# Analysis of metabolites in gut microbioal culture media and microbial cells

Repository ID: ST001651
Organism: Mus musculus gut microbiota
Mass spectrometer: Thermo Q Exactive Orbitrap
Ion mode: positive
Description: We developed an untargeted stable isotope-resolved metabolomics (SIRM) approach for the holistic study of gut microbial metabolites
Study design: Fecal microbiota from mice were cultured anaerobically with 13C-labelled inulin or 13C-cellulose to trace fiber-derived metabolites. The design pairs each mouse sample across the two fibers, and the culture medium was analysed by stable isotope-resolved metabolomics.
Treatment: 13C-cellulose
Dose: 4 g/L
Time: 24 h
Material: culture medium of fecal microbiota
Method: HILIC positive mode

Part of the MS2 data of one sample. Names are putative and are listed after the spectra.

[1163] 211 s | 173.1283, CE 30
56.050 (6, C3H6N+), 57.071 (8, C4H9+), 58.996 (5), 70.066 (9, C4H8N+), 72.081 (19, C4H10N+), 86.097 (100, C5H12N+), 87.100 (5), 100.076 (4, C5H10NO+), 100.112 (6, C6H14N+), 104.053 (8), 113.097 (4, C7H13O+), 114.091 (18, C6H12NO+), 125.071 (30, C6H9N2O+), 126.091 (25, C7H12NO+), 128.071 (4, C6H10NO2+), 128.107 (6, C7H14NO+), 128.115 (4), 129.102 (6, C6H13N2O+), 130.159 (16), 131.118 (10, C6H15N2O+), 132.102 (44, C6H14NO2+), 146.060 (17), 154.086 (5), 156.138 (6), 171.055 (5), 171.112 (19), 171.149 (6), 171.157 (4)
[1170] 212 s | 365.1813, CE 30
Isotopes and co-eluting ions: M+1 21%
57.071 (4, C4H9+), 70.066 (11, C4H8N+), 86.097 (4, C5H12N+), 87.091 (4), 110.071 (100, C5H8N3+), 111.075 (6), 116.071 (34, C5H10NO2+), 117.128 (4), 154.086 (6, C8H12NO2+), 162.058 (17), 164.065 (6), 164.136 (3), 165.028 (4), 182.147 (10), 193.133 (14, C11H17N2O+), 194.129 (5, C10H16N3O+), 195.038 (3), 215.085 (3), 222.123 (99, C11H16N3O2+), 223.127 (11), 235.086 (12, C15H11N2O+), 250.118 (33, C12H16N3O3+), 251.122 (5), 266.105 (3), 268.129 (34, C12H18N3O4+), 269.132 (5), 347.070 (7), 365.181 (9, C17H25N4O5+ (precursor))
[1216] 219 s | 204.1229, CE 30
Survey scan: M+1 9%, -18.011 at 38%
69.071 (2), 70.066 (3), 72.081 (2), 86.097 (4, C5H12N+), 88.040 (3), 90.055 (7, C3H8NO2+), 98.097 (5, C6H12N+), 100.076 (3), 102.055 (4), 102.092 (3), 114.092 (3), 118.069 (2), 120.081 (13, C8H10N+), 123.079 (31), 124.083 (4), 124.112 (2), 144.102 (3), 148.043 (2), 149.023 (2), 156.138 (3), 158.117 (100, C8H16NO2+), 159.121 (10), 186.058 (3), 186.091 (4), 187.043 (2), 202.180 (11), 204.123 (5, C9H18NO4+ (precursor))
[1223] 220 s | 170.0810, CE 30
70.066 (31, C4H8N+), 72.082 (34, C4H10N+), 81.071 (8, C6H9+), 86.097 (85, C5H12N+), 87.100 (5), 89.071 (6), 98.060 (4, C5H8NO+), 109.065 (30, C7H9O+), 111.044 (5, C6H7O2+), 111.081 (15, C7H11O+), 122.071 (6), 123.080 (15), 124.112 (7), 125.096 (9), 126.091 (26, C7H12NO+), 134.060 (8, C8H8NO+), 141.139 (11), 142.123 (12), 151.087 (14), 152.071 (100, C8H10NO2+), 152.107 (4), 153.074 (10), 153.091 (7), 153.102 (4), 168.059 (4), 168.096 (5), 168.102 (5), 170.081 (48, C8H12NO3+ (precursor))
[1230] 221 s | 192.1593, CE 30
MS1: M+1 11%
59.050 (2), 72.081 (2, C4H10N+), 82.053 (1), 86.097 (4, C5H12N+), 98.097 (8, C6H12N+), 116.107 (5, C6H14NO+), 118.087 (1), 132.102 (2), 156.138 (12, C9H18NO+), 164.107 (1), 173.173 (1), 174.149 (53, C9H20NO2+), 175.152 (6), 192.159 (100, C9H22NO3+ (precursor))
[1258] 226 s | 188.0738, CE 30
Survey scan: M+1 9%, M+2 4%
57.034 (1), 57.071 (2, C4H9+), 58.066 (2), 58.996 (4, C2H3S+), 70.066 (1), 72.081 (3, C4H10N+), 84.081 (51, C5H10N+), 85.085 (3), 86.006 (3, C3H4NS+), 86.097 (18, C5H12N+), 86.990 (11, C3H3OS+), 100.022 (1), 105.001 (20, C3H5O2S+), 118.086 (2, C5H12NO2+), 123.079 (7), 130.086 (1), 132.102 (8), 142.068 (37, C7H12NS+), 142.123 (4), 143.072 (3), 170.063 (3, C8H12NOS+), 186.112 (1), 188.074 (100, C8H14NO2S+ (precursor))
[1260] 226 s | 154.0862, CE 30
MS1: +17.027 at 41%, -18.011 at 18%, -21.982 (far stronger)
67.055 (5, C5H7+), 70.066 (18, C4H8N+), 82.066 (5, C5H8N+), 84.081 (43, C5H10N+), 93.070 (7, C7H9+), 95.061 (15), 95.086 (8, C7H11+), 96.081 (8, C6H10N+), 97.065 (9, C6H9O+), 99.092 (9), 108.081 (6, C7H10N+), 109.101 (10), 110.060 (8, C6H8NO+), 110.097 (8, C7H12N+), 111.081 (24, C7H11O+), 112.076 (6, C6H10NO+), 124.076 (5, C7H10NO+), 126.091 (61, C7H12NO+), 127.087 (12), 127.123 (23), 135.092 (9), 136.076 (18, C8H10NO+), 137.071 (18), 137.096 (6), 152.016 (5), 152.070 (40), 152.107 (11), 154.086 (100, C8H12NO2+ (precursor))
[1265] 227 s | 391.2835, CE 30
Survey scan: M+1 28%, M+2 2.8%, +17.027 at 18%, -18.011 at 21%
81.070 (4, C6H9+), 95.086 (4, C7H11+), 107.086 (6, C8H11+), 109.101 (5, C8H13+), 145.101 (30, C11H13+), 146.104 (4), 147.117 (5, C11H15+), 149.132 (13, C11H17+), 159.117 (4, C12H15+), 161.132 (6, C12H17+), 163.148 (4, C12H19+), 199.148 (7, C15H19+), 201.164 (7, C15H21+), 213.163 (6, C16H21+), 215.179 (14, C16H23+), 227.179 (5, C17H23+), 245.153 (8, C16H21O2+), 255.174 (4), 259.169 (5, C17H23O2+), 309.257 (100, C23H33+), 310.260 (27), 319.242 (10, C24H31+), 327.268 (12, C23H35O+), 337.252 (25, C24H33O+), 338.255 (8), 355.262 (55, C24H35O2+), 356.266 (16), 373.273 (9, C24H37O3+)
[1269] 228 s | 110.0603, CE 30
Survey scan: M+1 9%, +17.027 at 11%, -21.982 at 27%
53.039 (1, C4H5+), 55.055 (2, C4H7+), 56.050 (1, C3H6N+), 65.039 (1, C5H5+), 67.055 (2, C5H7+), 69.034 (1, C4H5O+), 69.071 (1), 70.066 (2), 79.055 (1), 80.050 (2, C5H6N+), 81.034 (1, C5H5O+), 81.070 (2), 82.053 (1), 82.066 (2, C5H8N+), 83.061 (4), 83.086 (1), 92.050 (7, C6H6N+), 93.034 (1, C6H5O+), 93.045 (1), 93.070 (2), 108.045 (2), 108.081 (1), 110.060 (100, C6H8NO+ (precursor))
[1270] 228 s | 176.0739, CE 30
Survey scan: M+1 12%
55.055 (5, C4H7+), 58.996 (7, C2H3S+), 72.081 (83, C4H10N+), 76.022 (6, C2H6NS+), 86.990 (15, C3H3OS+), 87.027 (100, C4H7S+), 88.030 (5), 105.001 (17, C3H5O2S+), 113.042 (6, C6H9S+), 114.091 (9, C6H12NO+), 115.112 (6), 116.098 (17), 118.065 (6), 118.086 (8, C5H12NO2+), 120.081 (10), 129.092 (7, C7H13O2+), 130.032 (7, C5H8NOS+), 130.069 (25, C6H12NS+), 130.131 (7), 131.118 (5), 133.125 (12), 158.060 (9), 158.154 (26), 159.047 (97, C7H11O2S+), 160.051 (7), 160.075 (9), 174.149 (25), 176.074 (43, C7H14NO2S+ (precursor))
[1276] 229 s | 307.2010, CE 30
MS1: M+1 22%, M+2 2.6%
83.086 (2), 116.071 (3), 122.096 (15, C8H12N+), 126.091 (8, C7H12NO+), 164.107 (7, C10H14NO+), 180.102 (21, C10H14NO2+), 181.105 (6), 182.117 (100, C10H16NO2+), 183.121 (15), 247.180 (19, C15H23N2O+), 248.184 (4), 307.201 (3, C17H27N2O3+ (precursor))
[1286] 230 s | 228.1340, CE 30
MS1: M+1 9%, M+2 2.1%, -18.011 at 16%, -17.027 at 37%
70.066 (32, C4H8N+), 72.081 (3), 85.040 (2), 86.097 (19, C5H12N+), 113.035 (3), 116.071 (25, C5H10NO2+), 141.102 (42, C7H13N2O+), 142.105 (3), 169.097 (31, C8H13N2O2+), 170.100 (3), 181.097 (4), 183.112 (7, C9H15N2O2+), 183.149 (2), 209.092 (6), 211.107 (100, C10H15N2O3+), 212.111 (12)

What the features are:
1163 (173.1283): The ion is C8H17N2O2+.
1170 (365.1813): Likely formula C17H24N4O5 ([M+H]+, ion C17H25N4O5+). Likely class: Carboxylic acids and derivatives.
1216 (204.1229): The ion is C9H18NO4+. Likely class: Carboxylic acids and derivatives.
1223 (170.0810): The ion is C8H12NO3+.
Candidates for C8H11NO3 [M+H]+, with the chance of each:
  pyridoxine, Cc1ncc(CO)c(CO)c1O 25%
  4-(3,4-dihydro-2H-pyran-5-yl)-1,3-oxazolidin-2-one, O=C1NC(C2=COCCC2)CO1 3%
  other 72%
1230 (192.1593): Likely formula C9H21NO3 ([M+H]+, ion C9H22NO3+).
Candidates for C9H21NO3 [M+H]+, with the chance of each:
  Triisopropanolamine, CC(O)CN(CC(C)O)CC(C)O 12%
  other 88%
1258 (188.0738): The ion is C8H14NO2S+. Likely class: Carboxylic acids and derivatives.
1260 (154.0862): The ion is C8H12NO2+.
1265 (391.2835): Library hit: 12-Ketolithocholic acid; C24H38O4; [M+H]+; CC(CCC(=O)O)C1CCC2C3CCC4CC(O)CCC4(C)C3CC(=O)C12C. Class: Lipids and lipid-like molecules > Steroids and steroid derivatives.
1269 (110.0603): Likely formula C6H7NO ([M+H]+, ion C6H8NO+).
1270 (176.0739): Likely formula C7H13NO2S ([M+H]+, ion C7H14NO2S+). Likely class: Carboxylic acids and derivatives.
1276 (307.2010): Likely formula C17H26N2O3 ([M+H]+, ion C17H27N2O3+).
1286 (228.1340): The ion is C10H18N3O3+. Likely class: Carboxylic acids and derivatives.
